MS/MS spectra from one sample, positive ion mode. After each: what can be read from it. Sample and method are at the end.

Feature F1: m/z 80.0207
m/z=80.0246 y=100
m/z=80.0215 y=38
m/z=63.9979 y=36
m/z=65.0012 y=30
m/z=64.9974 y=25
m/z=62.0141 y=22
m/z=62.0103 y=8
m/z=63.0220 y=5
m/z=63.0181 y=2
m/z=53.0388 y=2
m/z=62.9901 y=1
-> No confident match or formula. Observed at 7.7 min.

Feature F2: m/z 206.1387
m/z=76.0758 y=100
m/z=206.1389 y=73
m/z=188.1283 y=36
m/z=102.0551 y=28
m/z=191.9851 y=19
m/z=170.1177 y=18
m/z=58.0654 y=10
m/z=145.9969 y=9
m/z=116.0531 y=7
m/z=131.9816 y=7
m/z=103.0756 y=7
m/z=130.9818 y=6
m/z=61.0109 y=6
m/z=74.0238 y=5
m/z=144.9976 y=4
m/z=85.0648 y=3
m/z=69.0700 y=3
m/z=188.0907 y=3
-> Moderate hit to Dexpanthenol, C(O)C(C)(C)C(O)C(=O)NCCCO; C9H19NO4 as [M+H]+. The formula is firmer than the structure. Belongs to Fatty Acyls. Observed at 8.3 min.
Peak assignments: 58.0654 = C3H8N+; 69.0700 = C5H9+; 74.0238 = C2H4NO2+; 76.0758 = C3H10NO+; 85.0648 = C5H9O+; 102.0551 = C4H8NO2+; 103.0756 = C5H11O2+; 170.1177 = C9H16NO2+ (loss of 2 H2O); 188.1283 = C9H18NO3+ (loss of H2O); 206.1389 = C9H20NO4+ (precursor)

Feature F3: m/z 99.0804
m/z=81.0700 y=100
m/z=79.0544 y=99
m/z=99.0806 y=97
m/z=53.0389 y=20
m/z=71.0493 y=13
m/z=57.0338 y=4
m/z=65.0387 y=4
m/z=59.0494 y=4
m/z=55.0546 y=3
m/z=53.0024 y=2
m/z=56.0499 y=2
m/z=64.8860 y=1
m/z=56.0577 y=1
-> Ion C6H11O+, likely [M+H]+ of C6H10O; structure open. Estimated probability 0.76. Observed at 8.4 min.
Peak assignments: 53.0389 = C4H5+ (loss of C2H6O); 57.0338 = C3H5O+ (loss of C3H6); 71.0493 = C4H7O+ (loss of C2H4); 81.0700 = C6H9+ (loss of H2O); 99.0806 = C6H11O+ (precursor)
Ranked candidates for C6H10O [M+H]+: Cyclohexanone, O=C1CCCCC1: 12%; 3-methylcyclopentanone, CC1CCC(=O)C1: 8%; 4-hexen-3-one, CC=CC(=O)CC: 7%; something else: 73%

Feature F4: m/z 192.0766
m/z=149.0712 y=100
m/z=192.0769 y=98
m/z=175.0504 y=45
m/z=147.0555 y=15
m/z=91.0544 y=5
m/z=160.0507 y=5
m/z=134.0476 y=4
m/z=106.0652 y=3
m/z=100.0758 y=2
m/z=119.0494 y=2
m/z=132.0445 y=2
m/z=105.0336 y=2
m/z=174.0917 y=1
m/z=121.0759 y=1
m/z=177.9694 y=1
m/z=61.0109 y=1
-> Ion C9H10N3O2+, likely [M+H]+ of C9H9N3O2; structure open. Estimated probability 0.87. Observed at 8.5 min.
Peak assignments: 91.0544 = C7H7+; 147.0555 = C8H7N2O+ (loss of CH3NO); 149.0712 = C8H9N2O+ (loss of HNCO); 160.0507 = C8H6N3O+ (loss of CH4O); 175.0504 = C9H7N2O2+ (loss of NH3); 192.0769 = C9H10N3O2+ (precursor)

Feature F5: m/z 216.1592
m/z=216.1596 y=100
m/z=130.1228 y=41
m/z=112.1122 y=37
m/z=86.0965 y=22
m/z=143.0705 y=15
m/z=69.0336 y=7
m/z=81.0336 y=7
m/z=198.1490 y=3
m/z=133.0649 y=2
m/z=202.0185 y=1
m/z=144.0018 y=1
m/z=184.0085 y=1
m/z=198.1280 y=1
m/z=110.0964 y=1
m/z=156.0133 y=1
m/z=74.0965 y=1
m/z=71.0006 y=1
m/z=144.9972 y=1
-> Ion C11H22NO3+, likely [M+H]+ of C11H21NO3; structure open. Estimated probability 0.98. Observed at 8.5 min.
Peak assignments: 69.0336 = C4H5O+; 81.0336 = C5H5O+; 86.0965 = C5H12N+; 112.1122 = C7H14N+; 130.1228 = C7H16NO+ (loss of C4H6O2); 143.0705 = C7H11O3+ (loss of C4H11N); 198.1490 = C11H20NO2+ (loss of H2O); 216.1596 = C11H22NO3+ (precursor)
Ranked candidates for C11H21NO3 [M+H]+: [3-(butylamino)-2-hydroxypropyl] 2-methylprop-2-enoate, C=C(C)C(=O)OCC(O)CNCCCC: 14%; [3-(diethylamino)-2-hydroxypropyl] 2-methylprop-2-enoate, C=C(C)C(=O)OCC(O)CN(CC)CC: 4%; something else: 82%

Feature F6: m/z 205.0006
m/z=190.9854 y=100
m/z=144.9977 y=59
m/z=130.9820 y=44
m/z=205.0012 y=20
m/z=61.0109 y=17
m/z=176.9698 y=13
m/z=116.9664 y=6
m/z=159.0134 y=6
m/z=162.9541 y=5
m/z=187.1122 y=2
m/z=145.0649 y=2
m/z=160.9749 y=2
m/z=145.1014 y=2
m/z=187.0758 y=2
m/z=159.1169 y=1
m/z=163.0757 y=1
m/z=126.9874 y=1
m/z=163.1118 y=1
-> Not annotated. Observed at 8.6 min.

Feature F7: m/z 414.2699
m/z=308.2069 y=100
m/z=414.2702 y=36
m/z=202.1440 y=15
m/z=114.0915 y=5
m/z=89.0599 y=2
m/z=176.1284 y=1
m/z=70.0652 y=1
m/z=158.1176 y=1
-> The ion is C18H40NO9+. Class: Benzene and substituted derivatives. Estimated probability 0.98. Observed at 8.7 min.
Peak assignments: 114.0915 = C6H12NO+; 202.1440 = C10H20NO3+; 308.2069 = C14H30NO6+; 414.2702 = C18H40NO9+ (precursor)

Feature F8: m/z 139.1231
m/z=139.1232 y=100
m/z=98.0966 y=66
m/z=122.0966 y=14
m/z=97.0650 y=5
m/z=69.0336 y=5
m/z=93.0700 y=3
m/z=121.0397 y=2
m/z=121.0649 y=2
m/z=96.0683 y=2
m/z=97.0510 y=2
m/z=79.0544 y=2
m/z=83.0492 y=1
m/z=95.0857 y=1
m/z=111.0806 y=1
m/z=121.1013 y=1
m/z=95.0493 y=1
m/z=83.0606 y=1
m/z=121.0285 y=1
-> The ion is C8H15N2+. Estimated probability 1.00. Observed at 9.0 min.
Peak assignments: 98.0966 = C6H12N+ (loss of C2H3N); 122.0966 = C8H12N+ (loss of NH3); 139.1232 = C8H15N2+ (precursor)

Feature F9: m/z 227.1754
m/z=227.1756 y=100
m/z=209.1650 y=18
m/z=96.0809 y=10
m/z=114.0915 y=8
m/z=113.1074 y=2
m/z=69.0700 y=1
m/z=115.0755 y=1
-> The ion is C12H23N2O2+. Estimated probability 0.99. Observed at 9.0 min.
Peak assignments: 69.0700 = C5H9+; 96.0809 = C6H10N+; 113.1074 = C6H13N2+; 114.0915 = C6H12NO+; 115.0755 = C6H11O2+; 209.1650 = C12H21N2O+ (loss of H2O); 227.1756 = C12H23N2O2+ (precursor)

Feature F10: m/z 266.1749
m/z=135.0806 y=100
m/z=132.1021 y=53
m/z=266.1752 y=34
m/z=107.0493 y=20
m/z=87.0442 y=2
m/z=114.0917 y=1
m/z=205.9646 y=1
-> The ion is C15H24NO3+. Estimated probability 1.00. Observed at 9.1 min.
Peak assignments: 107.0493 = C7H7O+; 132.1021 = C6H14NO2+; 135.0806 = C9H11O+; 266.1752 = C15H24NO3+ (precursor)

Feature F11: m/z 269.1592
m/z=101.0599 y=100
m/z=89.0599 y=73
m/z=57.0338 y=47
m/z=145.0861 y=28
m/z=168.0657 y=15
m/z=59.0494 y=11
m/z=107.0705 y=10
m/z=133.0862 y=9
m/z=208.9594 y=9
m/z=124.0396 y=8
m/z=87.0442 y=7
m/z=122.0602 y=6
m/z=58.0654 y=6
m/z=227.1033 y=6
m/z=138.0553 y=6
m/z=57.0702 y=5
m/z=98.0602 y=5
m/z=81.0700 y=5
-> Ion C11H25O7+, likely [M+H]+ of C11H24O7; structure open. Estimated probability 0.96. Observed at 9.1 min.
Peak assignments: 57.0338 = C3H5O+; 57.0702 = C4H9+; 59.0494 = C3H7O+; 81.0700 = C6H9+; 87.0442 = C4H7O2+; 89.0599 = C4H9O2+; 101.0599 = C5H9O2+; 107.0705 = C4H11O3+; 133.0862 = C6H13O3+; 145.0861 = C7H13O3+
Ranked candidates for C11H24O7 [M+H]+: 1,3-bis[2-(2-hydroxyethoxy)ethoxy]propan-2-ol, OCCOCCOCC(O)COCCOCCO: 20%; OCCOCCOCC(CO)OCCOCCO (in silico): 4%; something else: 76%

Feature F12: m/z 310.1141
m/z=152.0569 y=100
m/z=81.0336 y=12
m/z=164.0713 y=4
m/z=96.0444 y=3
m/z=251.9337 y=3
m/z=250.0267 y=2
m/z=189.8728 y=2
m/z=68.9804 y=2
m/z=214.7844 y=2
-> Ion C12H16N5O5+, likely [M+H]+ of C12H15N5O5; structure open. Estimated probability 0.95. Observed at 9.2 min.
Peak assignments: 81.0336 = C5H5O+; 152.0569 = C5H6N5O+

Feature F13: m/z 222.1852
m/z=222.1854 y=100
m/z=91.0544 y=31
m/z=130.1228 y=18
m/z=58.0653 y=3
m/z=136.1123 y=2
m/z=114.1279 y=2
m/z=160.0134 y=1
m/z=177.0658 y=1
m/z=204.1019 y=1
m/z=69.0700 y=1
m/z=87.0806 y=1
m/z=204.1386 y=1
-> Ion C14H24NO+, likely [M]+ of C14H24NO; structure open. Class: Benzene and substituted derivatives. Estimated probability 0.81. Observed at 9.3 min.
Peak assignments: 58.0653 = C3H8N+; 91.0544 = C7H7+; 114.1279 = C7H16N+; 130.1228 = C7H16NO+ (loss of C7H8); 136.1123 = C9H14N+ (loss of C5H10O); 222.1854 = C14H24NO+ (precursor)
Ranked candidates for C14H24NO [M]+: C[N+](C)(CCCCCO)Cc1ccccc1 (in silico): 19%; something else: 81%

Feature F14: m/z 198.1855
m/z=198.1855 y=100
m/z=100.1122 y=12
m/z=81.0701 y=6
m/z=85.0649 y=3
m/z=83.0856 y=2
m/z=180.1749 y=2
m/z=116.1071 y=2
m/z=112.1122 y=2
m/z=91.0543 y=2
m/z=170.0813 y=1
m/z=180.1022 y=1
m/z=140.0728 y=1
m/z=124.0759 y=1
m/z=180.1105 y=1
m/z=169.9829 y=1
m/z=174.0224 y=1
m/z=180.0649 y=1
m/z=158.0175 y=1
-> Ion C12H24NO+, likely [M+H]+ of C12H23NO; structure open. Estimated probability 0.82. Observed at 9.3 min.
Peak assignments: 81.0701 = C6H9+; 83.0856 = C6H11+; 85.0649 = C5H9O+; 91.0543 = C7H7+; 100.1122 = C6H14N+ (loss of C6H10O); 112.1122 = C7H14N+ (loss of C5H10O); 116.1071 = C6H14NO+ (loss of C6H10); 180.1749 = C12H22N+ (loss of H2O); 198.1855 = C12H24NO+ (precursor)

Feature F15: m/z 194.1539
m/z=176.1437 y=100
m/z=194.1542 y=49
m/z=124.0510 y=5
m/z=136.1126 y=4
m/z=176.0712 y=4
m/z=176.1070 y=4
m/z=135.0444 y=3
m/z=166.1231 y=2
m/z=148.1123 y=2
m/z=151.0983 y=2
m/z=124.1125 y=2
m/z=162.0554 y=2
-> Ion C12H20NO+, likely [M+H]+ of C12H19NO; structure open. Estimated probability 0.97. Observed at 9.3 min.
Peak assignments: 136.1126 = C9H14N+ (loss of C3H6O); 176.1437 = C12H18N+ (loss of H2O); 194.1542 = C12H20NO+ (precursor)
Ranked candidates for C12H19NO [M+H]+: Etafedrine, CCN(C)C(C)C(O)c1ccccc1: 29%; 2-(methylamino)-1-(4-propan-2-ylphenyl)ethanol, CNCC(O)c1ccc(C(C)C)cc1: 6%; 2-(butylamino)-1-phenylethanol, CCCCNCC(O)c1ccccc1: 3%; something else: 62%

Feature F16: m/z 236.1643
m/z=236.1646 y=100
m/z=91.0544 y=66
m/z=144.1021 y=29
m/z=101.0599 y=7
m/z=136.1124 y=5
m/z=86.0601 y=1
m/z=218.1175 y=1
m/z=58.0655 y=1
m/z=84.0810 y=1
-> Ion C14H22NO2+, likely [M]+ of C14H22NO2; structure open. Estimated probability 0.72. Observed at 9.3 min.
Peak assignments: 91.0544 = C7H7+; 101.0599 = C5H9O2+; 136.1124 = C9H14N+; 144.1021 = C7H14NO2+ (loss of C7H8); 236.1646 = C14H22NO2+ (precursor)
Ranked candidates for C14H22NO2 [M]+: C[N+](C)(CCCCC(=O)O)Cc1ccccc1 (in silico): 17%; something else: 83%

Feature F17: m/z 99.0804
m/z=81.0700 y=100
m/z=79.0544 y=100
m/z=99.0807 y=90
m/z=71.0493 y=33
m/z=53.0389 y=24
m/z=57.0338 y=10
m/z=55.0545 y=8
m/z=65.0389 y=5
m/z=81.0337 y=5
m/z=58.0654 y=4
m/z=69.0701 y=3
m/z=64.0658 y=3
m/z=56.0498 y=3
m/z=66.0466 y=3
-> Ion C6H11O+, likely [M+H]+ of C6H10O; structure open. Estimated probability 0.76. Observed at 9.6 min.
Peak assignments: 53.0389 = C4H5+ (loss of C2H6O); 55.0545 = C4H7+ (loss of C2H4O); 57.0338 = C3H5O+ (loss of C3H6); 65.0389 = C5H5+ (loss of CH6O); 71.0493 = C4H7O+ (loss of C2H4); 81.0700 = C6H9+ (loss of H2O); 99.0807 = C6H11O+ (precursor)
Ranked candidates for C6H10O [M+H]+: Cyclohexanone, O=C1CCCCC1: 12%; 3-methylcyclopentanone, CC1CCC(=O)C1: 8%; 4-hexen-3-one, CC=CC(=O)CC: 7%; something else: 73%

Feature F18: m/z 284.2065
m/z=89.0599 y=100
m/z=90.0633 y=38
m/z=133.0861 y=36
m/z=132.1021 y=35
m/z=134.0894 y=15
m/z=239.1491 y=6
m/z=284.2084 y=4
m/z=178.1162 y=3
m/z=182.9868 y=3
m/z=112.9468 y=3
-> The ion is C12H30NO6+. Class: Organooxygen compounds. Estimated probability 0.98. Observed at 9.7 min.
Peak assignments: 89.0599 = C4H9O2+; 133.0861 = C6H13O3+; 239.1491 = C10H23O6+ (loss of C2H7N); 284.2084 = C12H30NO6+ (precursor)

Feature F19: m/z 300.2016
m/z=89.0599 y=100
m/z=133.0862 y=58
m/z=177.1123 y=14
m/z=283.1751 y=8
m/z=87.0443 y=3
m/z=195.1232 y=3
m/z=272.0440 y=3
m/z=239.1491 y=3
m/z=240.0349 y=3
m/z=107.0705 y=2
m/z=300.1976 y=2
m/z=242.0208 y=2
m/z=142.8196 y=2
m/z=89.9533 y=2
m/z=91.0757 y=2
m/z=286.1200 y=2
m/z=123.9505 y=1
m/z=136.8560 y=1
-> Hexaethylene glycol, OCCOCCOCCOCCOCCOCCO or a close isomer (C12H26O7, [M+NH4]+). Class: Organooxygen compounds. Estimated probability 0.93. Observed at 9.7 min.
Peak assignments: 89.0599 = C4H9O2+; 133.0862 = C6H13O3+; 283.1751 = C12H27O7+ (loss of NH3)
Ranked candidates for C12H26O7 [M+NH4]+: Hexaethylene glycol, OCCOCCOCCOCCOCCOCCO: 47%; something else: 53%

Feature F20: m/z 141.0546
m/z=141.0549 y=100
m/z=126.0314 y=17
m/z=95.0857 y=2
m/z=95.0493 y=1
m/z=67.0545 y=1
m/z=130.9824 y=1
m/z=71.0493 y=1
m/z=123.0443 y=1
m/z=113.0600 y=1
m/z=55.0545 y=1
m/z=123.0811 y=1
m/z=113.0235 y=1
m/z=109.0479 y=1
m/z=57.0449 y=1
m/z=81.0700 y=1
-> Ion C7H9O3+, likely [M+H]+ of C7H8O3; structure open. Class: Pyrans. Estimated probability 1.00. Observed at 9.8 min.
Peak assignments: 67.0545 = C5H7+ (loss of C2H2O3); 71.0493 = C4H7O+ (loss of C3H2O2); 95.0493 = C6H7O+ (loss of CH2O2); 113.0600 = C6H9O2+ (loss of CO); 123.0443 = C7H7O2+ (loss of H2O); 126.0314 = C6H6O3+•; 141.0549 = C7H9O3+ (precursor)
Ranked candidates for C7H8O3 [M+H]+: Ethyl maltol, CCc1occc(=O)c1O: 38%; 3-ethyl-5-hydroxypyran-4-one, CCc1cocc(O)c1=O: 9%; 2,6-dihydroxy-4-methylcyclohexa-2,5-dien-1-one, CC1C=C(O)C(=O)C(O)=C1: 5%; 3-Methoxycatechol, COc1cccc(O)c1O: 4%; something else: 44%

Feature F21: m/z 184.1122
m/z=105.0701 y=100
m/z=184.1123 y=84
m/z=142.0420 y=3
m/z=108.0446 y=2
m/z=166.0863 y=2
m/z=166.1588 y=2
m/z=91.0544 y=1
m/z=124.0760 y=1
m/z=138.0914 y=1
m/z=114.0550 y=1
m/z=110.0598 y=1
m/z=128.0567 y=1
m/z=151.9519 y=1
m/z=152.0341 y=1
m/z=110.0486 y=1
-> Ion C13H14N+, likely [M]+ of C13H14N; structure open. Estimated probability 0.97. Observed at 9.8 min.
Peak assignments: 105.0701 = C8H9+ (loss of C5H5N); 184.1123 = C13H14N+ (precursor)
Ranked candidates for C13H14N [M]+: 1-[(3-methylphenyl)methyl]pyridin-1-ium, Cc1cccc(C[n+]2ccccc2)c1: 18%; 1-(2-phenylethyl)pyridin-1-ium, c1ccc(CC[n+]2ccccc2)cc1: 14%; 1-[(2-methylphenyl)methyl]pyridin-1-ium, Cc1ccccc1C[n+]1ccccc1: 8%; something else: 60%

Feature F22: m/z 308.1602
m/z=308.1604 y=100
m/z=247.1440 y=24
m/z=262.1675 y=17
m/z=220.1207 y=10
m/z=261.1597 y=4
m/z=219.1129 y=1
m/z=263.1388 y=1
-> C15H22N3O4+ fits the precursor and fragments; [M+H]+ of C15H21N3O4. Structure not assigned. Observed at 9.9 min.
Peak assignments: 219.1129 = C12H15N2O2+ (loss of C3H7NO2); 220.1207 = C12H16N2O2+•; 247.1440 = C14H19N2O2+ (loss of CH3NO2); 308.1604 = C15H22N3O4+ (precursor)

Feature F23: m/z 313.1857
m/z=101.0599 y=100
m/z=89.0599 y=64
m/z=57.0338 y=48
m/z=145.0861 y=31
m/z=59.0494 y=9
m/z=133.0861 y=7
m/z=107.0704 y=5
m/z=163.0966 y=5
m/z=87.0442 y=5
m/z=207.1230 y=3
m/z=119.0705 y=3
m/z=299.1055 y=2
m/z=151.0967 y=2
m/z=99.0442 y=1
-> Ion C13H29O8+, likely [M+H]+ of C13H28O8; structure open. Estimated probability 1.00. Observed at 10.0 min.
Peak assignments: 57.0338 = C3H5O+; 59.0494 = C3H7O+; 87.0442 = C4H7O2+; 89.0599 = C4H9O2+; 101.0599 = C5H9O2+; 107.0704 = C4H11O3+; 133.0861 = C6H13O3+; 145.0861 = C7H13O3+; 163.0966 = C7H15O4+
Ranked candidates for C13H28O8 [M+H]+: OCCOCCOCCOCC(O)COCCOCCO (in silico): 13%; OCCOCCOCCOCC(CO)OCCOCCO: 8%; OCCOCCOCC(COCCO)OCCOCCO: 4%; pentaerythritol ethoxylate (3/4 EO/OH), OCCOCC(COCCO)(COCCO)COCCO: 3%; something else: 72%

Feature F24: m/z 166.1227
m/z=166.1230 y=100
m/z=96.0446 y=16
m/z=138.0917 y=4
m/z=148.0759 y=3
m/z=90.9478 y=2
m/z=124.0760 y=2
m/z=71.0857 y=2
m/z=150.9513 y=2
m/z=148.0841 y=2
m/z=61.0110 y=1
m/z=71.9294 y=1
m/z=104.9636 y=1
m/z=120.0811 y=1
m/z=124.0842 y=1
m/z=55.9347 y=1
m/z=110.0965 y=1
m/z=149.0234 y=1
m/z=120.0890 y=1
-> The ion is C10H16NO+. Estimated probability 0.99. Observed at 10.2 min.
Peak assignments: 71.0857 = C5H11+ (loss of C5H5NO); 96.0446 = C5H6NO+ (loss of C5H10); 110.0965 = C7H12N+ (loss of C3H4O); 120.0811 = C8H10N+ (loss of C2H6O); 124.0760 = C7H10NO+ (loss of C3H6); 138.0917 = C8H12NO+ (loss of C2H4); 166.1230 = C10H16NO+ (precursor)

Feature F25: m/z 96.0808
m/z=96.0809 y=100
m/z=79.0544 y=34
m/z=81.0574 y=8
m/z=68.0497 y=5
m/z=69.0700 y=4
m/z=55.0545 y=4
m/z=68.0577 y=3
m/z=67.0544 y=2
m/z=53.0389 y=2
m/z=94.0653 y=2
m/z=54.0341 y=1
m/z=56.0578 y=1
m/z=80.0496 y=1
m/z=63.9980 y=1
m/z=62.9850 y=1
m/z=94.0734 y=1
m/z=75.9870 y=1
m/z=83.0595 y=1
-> The ion is C6H10N+. Estimated probability 1.00. Observed at 10.4 min.
Peak assignments: 53.0389 = C4H5+ (loss of C2H5N); 55.0545 = C4H7+ (loss of C2H3N); 67.0544 = C5H7+ (loss of CH3N); 68.0497 = C4H6N+ (loss of C2H4); 69.0700 = C5H9+ (loss of HCN); 79.0544 = C6H7+ (loss of NH3); 96.0809 = C6H10N+ (precursor)

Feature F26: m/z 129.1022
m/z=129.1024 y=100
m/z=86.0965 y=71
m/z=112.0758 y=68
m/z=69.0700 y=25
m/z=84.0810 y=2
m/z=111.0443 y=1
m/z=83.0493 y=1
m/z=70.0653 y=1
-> The ion is C6H13N2O+. Estimated probability 1.00. Observed at 10.4 min.
Peak assignments: 69.0700 = C5H9+ (loss of CH4N2O); 86.0965 = C5H12N+ (loss of HNCO); 112.0758 = C6H10NO+ (loss of NH3); 129.1024 = C6H13N2O+ (precursor)

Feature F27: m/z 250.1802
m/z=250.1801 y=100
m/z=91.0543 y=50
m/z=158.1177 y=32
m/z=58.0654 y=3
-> Ion C15H24NO2+, likely [M]+ of C15H24NO2; structure open. Estimated probability 0.91. Observed at 10.4 min.
Peak assignments: 58.0654 = C3H8N+; 91.0543 = C7H7+; 158.1177 = C8H16NO2+ (loss of C7H8); 250.1801 = C15H24NO2+ (precursor)
Ranked candidates for C15H24NO2 [M]+: C[N+](C)(CCCCCC(=O)O)Cc1ccccc1 (in silico): 23%; something else: 77%

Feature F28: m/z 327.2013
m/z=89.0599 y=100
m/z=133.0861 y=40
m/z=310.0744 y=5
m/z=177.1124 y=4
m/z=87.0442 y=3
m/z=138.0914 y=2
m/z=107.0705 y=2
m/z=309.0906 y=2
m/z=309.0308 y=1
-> heptaethylene glycol, OCCOCCOCCOCCOCCOCCOCCO or a close isomer (C14H30O8, [M+H]+). Estimated probability 0.94. Observed at 10.4 min.
Peak assignments: 89.0599 = C4H9O2+; 133.0861 = C6H13O3+; 177.1124 = C8H17O4+
Ranked candidates for C14H30O8 [M+H]+: heptaethylene glycol, OCCOCCOCCOCCOCCOCCOCCO: 48%; something else: 52%

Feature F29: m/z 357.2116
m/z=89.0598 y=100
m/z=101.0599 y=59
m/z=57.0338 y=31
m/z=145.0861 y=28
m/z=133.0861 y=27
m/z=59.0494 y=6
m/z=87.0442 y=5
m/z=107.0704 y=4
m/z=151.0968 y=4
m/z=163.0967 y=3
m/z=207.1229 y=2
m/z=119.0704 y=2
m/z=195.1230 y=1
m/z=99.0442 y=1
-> Ion C15H33O9+, likely [M+H]+ of C15H32O9; structure open. Class: Glycerolipids. Estimated probability 0.99. Observed at 10.7 min.
Peak assignments: 57.0338 = C3H5O+; 59.0494 = C3H7O+; 87.0442 = C4H7O2+; 89.0598 = C4H9O2+; 101.0599 = C5H9O2+; 107.0704 = C4H11O3+; 133.0861 = C6H13O3+; 145.0861 = C7H13O3+; 151.0968 = C6H15O4+
Ranked candidates for C15H32O9 [M+H]+: 1,3-bis[2-[2-(2-hydroxyethoxy)ethoxy]ethoxy]propan-2-ol, OCCOCCOCCOCC(O)COCCOCCOCCO: 16%; something else: 84%

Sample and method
Mass spectrometer: Q Exactive HF
Preparation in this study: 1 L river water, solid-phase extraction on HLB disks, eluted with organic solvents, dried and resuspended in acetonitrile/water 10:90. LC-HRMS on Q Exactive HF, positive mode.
Run details: material: river surface water; method: LC-HRMS Q Exactive HF, positive mode; extract: solid-phase extraction (HLB disk), acetonitrile/water 10:90; setting: river, Luxembourg monitoring
Data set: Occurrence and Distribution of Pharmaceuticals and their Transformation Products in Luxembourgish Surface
